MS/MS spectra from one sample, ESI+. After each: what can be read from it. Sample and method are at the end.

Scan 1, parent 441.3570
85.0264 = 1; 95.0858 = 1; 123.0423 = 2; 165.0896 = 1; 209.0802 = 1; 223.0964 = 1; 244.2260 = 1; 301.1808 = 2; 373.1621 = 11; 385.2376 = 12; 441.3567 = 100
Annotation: No confident match or formula. RT 12.0 min.

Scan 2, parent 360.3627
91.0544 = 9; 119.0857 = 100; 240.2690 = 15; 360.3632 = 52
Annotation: The ion is C25H46N+. Class: Benzene and substituted derivatives. RT 12.0 min.
Peak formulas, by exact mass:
- 360.3632: C25H46N+ (precursor)
- 240.2690: C16H34N+
- 119.0857: C9H11+
- 91.0544: C7H7+

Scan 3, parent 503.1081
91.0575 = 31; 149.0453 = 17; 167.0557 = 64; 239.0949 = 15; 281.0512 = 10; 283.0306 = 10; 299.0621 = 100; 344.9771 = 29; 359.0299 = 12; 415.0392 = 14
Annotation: Not annotated. RT 12.1 min.

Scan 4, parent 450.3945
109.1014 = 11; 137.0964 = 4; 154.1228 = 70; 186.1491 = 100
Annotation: The ion is C28H52NO3+. Class: Fatty Acyls. RT 12.0 min.
Peak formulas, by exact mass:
- 186.1491: C10H20NO2+
- 154.1228: C9H16NO+
- 137.0964: C9H13O+
- 109.1014: C8H13+

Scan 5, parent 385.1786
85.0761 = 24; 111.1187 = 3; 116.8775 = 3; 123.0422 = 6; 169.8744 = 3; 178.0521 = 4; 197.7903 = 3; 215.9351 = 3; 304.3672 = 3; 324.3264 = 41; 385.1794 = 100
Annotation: Unknown. RT 12.1 min.

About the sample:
Source given for the study: environmental samples
Acquired on: Q Exactive
Material: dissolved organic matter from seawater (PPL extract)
Extract: solid phase extraction (PPL), methanol
Method: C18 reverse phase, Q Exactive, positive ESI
Project: Lab ETNP 2017 and 2018
